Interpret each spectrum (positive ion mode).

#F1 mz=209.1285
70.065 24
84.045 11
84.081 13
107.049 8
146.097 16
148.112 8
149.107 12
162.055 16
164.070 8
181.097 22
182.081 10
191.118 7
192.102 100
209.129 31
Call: Ion formula C11H17N2O2+; adduct and structure open. Confidence 0.95. Observed at 63 s.
Fragment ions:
209.129: C11H17N2O2+ precursor
192.102: C11H14NO2+
191.118: C11H15N2O+
181.097: C9H13N2O2+
164.070: C9H10NO2+
149.107: C9H13N2+
148.112: C10H14N+
146.097: C10H12N+
107.049: C7H7O+
84.081: C5H10N+
84.045: C4H6NO+
70.065: C4H8N+

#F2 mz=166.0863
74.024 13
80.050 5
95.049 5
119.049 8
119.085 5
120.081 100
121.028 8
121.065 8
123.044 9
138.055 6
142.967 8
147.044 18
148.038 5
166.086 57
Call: Ion formula C9H12NO2+; adduct and structure open. Possibly formed in the source. Confidence 1.00. Observed at 47 s.
Fragment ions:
166.086: C9H12NO2+ precursor
138.055: C7H8NO2+
123.044: C7H7O2+
121.065: C8H9O+
121.028: C7H5O2+
120.081: C8H10N+
119.049: C8H7O+
95.049: C6H7O+
80.050: C5H6N+
74.024: C2H4NO2+

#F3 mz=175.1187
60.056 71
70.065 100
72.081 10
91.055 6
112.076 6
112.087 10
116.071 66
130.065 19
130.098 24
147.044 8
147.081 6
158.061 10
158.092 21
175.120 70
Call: Formula C6H14N4O2, ion [M+H]+. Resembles Arginine (N=C(N)NCCCC(N)C(=O)O) but not peak for peak; possibly an isomer. Compound class: Carboxylic acids and derivatives. Observed at 68 s.
Fragment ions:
175.120: C6H15N4O2+ precursor
158.092: C6H12N3O2+
130.098: C5H12N3O+
116.071: C5H10NO2+
112.087: C5H10N3+
72.081: C4H10N+
70.065: C4H8N+

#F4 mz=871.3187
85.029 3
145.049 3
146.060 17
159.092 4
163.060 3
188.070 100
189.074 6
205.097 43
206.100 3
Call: Unassigned. Observed at 53 s.

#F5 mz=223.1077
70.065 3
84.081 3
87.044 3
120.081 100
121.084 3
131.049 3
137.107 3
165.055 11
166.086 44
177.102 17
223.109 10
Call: Putatively Glycyl-L-phenylalanine (C11H14N2O3, [M+H]+): NCC(=O)NC(Cc1ccccc1)C(=O)O. Observed at 50 s.
Fragment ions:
223.109: C11H15N2O3+ precursor
177.102: C10H13N2O+
166.086: C9H12NO2+ from *NC(Cc1ccccc1)C(=O)O
165.055: C9H9O3+
131.049: C9H7O+
120.081: C8H10N+ phenylalanine immonium

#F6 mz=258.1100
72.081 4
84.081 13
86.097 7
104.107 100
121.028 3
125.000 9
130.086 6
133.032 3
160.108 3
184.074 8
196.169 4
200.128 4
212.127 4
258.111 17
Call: C8H21NO6P, [M]+: Glycero-3-phosphocholine or an isomer (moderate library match). C[N+](C)(C)CCOP(=O)(O)OCC(O)CO. Compound class: Lipids and lipid-like molecules / Glycerophospholipids. Observed at 60 s.
Fragment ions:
258.111: C8H21NO6P+ precursor
184.074: C5H15NO4P+
125.000: C2H6O4P+
104.107: C5H14NO+
86.097: C5H12N+

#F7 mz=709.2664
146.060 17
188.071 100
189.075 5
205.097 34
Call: Unassigned. Observed at 56 s.

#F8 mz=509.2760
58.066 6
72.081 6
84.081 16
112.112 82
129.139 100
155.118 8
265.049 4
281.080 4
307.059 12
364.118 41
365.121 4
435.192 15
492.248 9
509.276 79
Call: Likely formula C28H36N4O5 ([M+H]+, ion C28H37N4O5+). Confidence 0.98. Observed at 66 s.
Fragment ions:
509.276: C28H37N4O5+ precursor
492.248: C28H34N3O5+
435.192: C25H27N2O5+
364.118: C21H18NO5+
307.059: C18H11O5+
265.049: C16H9O4+
155.118: C8H15N2O+
129.139: C7H17N2+
112.112: C7H14N+
84.081: C5H10N+
72.081: C4H10N+
58.066: C3H8N+

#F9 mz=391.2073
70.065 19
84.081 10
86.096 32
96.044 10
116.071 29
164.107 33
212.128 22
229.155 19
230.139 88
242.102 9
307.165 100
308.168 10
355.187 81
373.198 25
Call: Likely formula C17H30N2O8 ([M+H]+, ion C17H31N2O8+). Likely class: Carboxylic acids and derivatives. Confidence 0.96. Observed at 50 s.
Fragment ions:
373.198: C17H29N2O7+
355.187: C17H27N2O6+
307.165: C16H23N2O4+
242.102: C11H16NO5+
230.139: C11H20NO4+
229.155: C11H21N2O3+
212.128: C11H18NO3+
164.107: C10H14NO+
116.071: C5H10NO2+
96.044: C5H6NO+
86.096: C5H12N+
84.081: C5H10N+
70.065: C4H8N+
Possible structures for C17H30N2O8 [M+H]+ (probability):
CC(C)CC(NCC(=O)C(O)C(O)C(O)CO)C(=O)N1CCCC1C(=O)O (in silico) 0.15
none of these 0.85

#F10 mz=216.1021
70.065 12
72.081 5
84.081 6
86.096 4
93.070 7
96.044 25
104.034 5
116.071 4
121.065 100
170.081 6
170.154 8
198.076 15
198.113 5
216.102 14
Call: Ion formula C13H14NO2+; adduct and structure open. Confidence 1.00. Observed at 46 s.
Fragment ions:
216.102: C13H14NO2+ precursor
121.065: C8H9O+
116.071: C5H10NO2+
96.044: C5H6NO+
93.070: C7H9+
84.081: C5H10N+
70.065: C4H8N+

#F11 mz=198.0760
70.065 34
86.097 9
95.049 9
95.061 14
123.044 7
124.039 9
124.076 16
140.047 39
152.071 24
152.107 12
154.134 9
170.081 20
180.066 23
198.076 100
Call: Ion formula C9H12NO4+; adduct and structure open. Confidence 0.99. Observed at 46 s.
Fragment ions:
198.076: C9H12NO4+ precursor
180.066: C9H10NO3+
170.081: C8H12NO3+
152.071: C8H10NO2+
140.047: C7H8O3+•
124.076: C7H10NO+
124.039: C6H6NO2+
123.044: C7H7O2+
95.049: C6H7O+
70.065: C4H8N+

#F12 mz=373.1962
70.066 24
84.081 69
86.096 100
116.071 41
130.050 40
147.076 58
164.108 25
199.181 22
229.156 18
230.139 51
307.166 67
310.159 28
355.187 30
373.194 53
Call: Unassigned. Observed at 58 s.

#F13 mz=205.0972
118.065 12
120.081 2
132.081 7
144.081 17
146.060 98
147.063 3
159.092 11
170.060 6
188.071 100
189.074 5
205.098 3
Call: Tryptophan, C11H12N2O2, [M+H]+, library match (level 2). SMILES NC(Cc1c[nH]c2ccccc12)C(=O)O Alternative with the same formula: O=C(O)CNCc1c[nH]c2ccccc12. (Indoles and derivatives). Observed at 50 s.
Fragment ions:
205.098: C11H13N2O2+ precursor
188.071: C11H10NO2+
170.060: C11H8NO+
159.092: C10H11N2+
146.060: C9H8NO+
144.081: C10H10N+
132.081: C9H10N+
118.065: C8H8N+

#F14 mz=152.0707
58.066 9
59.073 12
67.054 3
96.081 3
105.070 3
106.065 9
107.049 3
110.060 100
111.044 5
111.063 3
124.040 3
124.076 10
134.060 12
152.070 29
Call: Ion formula C8H10NO2+; adduct and structure open. Confidence 1.00. Observed at 62 s.
Fragment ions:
152.070: C8H10NO2+ precursor
134.060: C8H8NO+
124.076: C7H10NO+
111.044: C6H7O2+
110.060: C6H8NO+
106.065: C7H8N+

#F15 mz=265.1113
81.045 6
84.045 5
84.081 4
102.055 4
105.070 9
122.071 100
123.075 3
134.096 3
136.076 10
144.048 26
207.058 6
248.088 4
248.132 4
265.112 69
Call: Best ion formula, uncertain: C12H17N4OS+. Confidence 0.80. Observed at 48 s.
Fragment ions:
265.112: C12H17N4OS+ precursor
207.058: C10H11N2OS+
144.048: C6H10NOS+
136.076: C8H10NO+
122.071: C6H8N3+
105.070: C8H9+
84.081: C5H10N+
84.045: C4H6NO+
81.045: C4H5N2+

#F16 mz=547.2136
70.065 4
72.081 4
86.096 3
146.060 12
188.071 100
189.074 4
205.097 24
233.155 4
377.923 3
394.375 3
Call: Unknown. Observed at 52 s.

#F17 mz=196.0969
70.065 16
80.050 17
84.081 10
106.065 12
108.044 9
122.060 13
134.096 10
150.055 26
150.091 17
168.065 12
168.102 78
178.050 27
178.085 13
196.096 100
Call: Ion formula C10H14NO3+; adduct and structure open. Confidence 1.00. Observed at 66 s.
Fragment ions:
196.096: C10H14NO3+ precursor
178.085: C10H12NO2+
168.102: C9H14NO2+
168.065: C8H10NO3+
150.091: C9H12NO+
150.055: C8H8NO2+
134.096: C9H12N+
122.060: C7H8NO+
108.044: C6H6NO+
106.065: C7H8N+
84.081: C5H10N+
80.050: C5H6N+
70.065: C4H8N+

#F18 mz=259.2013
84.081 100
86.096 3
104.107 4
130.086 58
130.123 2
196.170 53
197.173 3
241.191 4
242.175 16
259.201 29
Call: Likely formula C13H26N2O3 ([M+H]+, ion C13H27N2O3+). Likely class: Carboxylic acids and derivatives. Confidence 0.97. Observed at 51 s.
Fragment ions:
259.201: C13H27N2O3+ precursor
242.175: C13H24NO3+
196.170: C12H22NO+
130.086: C6H12NO2+
84.081: C5H10N+

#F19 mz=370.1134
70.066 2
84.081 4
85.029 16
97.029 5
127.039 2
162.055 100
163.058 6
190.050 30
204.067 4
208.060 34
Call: Likely formula C16H19NO9 ([M+H]+, ion C16H20NO9+). Confidence 0.99. Observed at 69 s.
Fragment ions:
208.060: C10H10NO4+
190.050: C10H8NO3+
162.055: C9H8NO2+
97.029: C5H5O2+
85.029: C4H5O2+
Possible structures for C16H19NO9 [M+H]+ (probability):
7-hydroxy-2-oxindole-3-acetic acid beta-glucoside, O=C(O)CC1C(=O)Nc2c(OC3OC(CO)C(O)C(O)C3O)cccc21 0.15
none of these 0.85

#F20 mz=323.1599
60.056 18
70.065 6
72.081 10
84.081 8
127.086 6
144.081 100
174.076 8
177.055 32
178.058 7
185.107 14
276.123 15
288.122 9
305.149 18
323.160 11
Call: Likely formula C16H22N2O5 ([M+H]+, ion C16H23N2O5+). Confidence 0.94. Observed at 65 s.
Fragment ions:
323.160: C16H23N2O5+ precursor
305.149: C16H21N2O4+
288.122: C16H18NO4+
276.123: C15H18NO4+
185.107: C12H13N2+
177.055: C10H9O3+
174.076: C7H12NO4+
144.081: C10H10N+
127.086: C6H11N2O+
84.081: C5H10N+
72.081: C4H10N+
70.065: C4H8N+

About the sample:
Source given for the study: C57BL/6N
Acquired on: Q Exactive
This injection: method: C18 reverse phase, positive mode, Q Exactive; material: control food; latitude and longitude as deposited: 42.06 N, 87.67 W; time: post stress; extract: methanol-water (1:1)
Project: ONR Primary - Stool
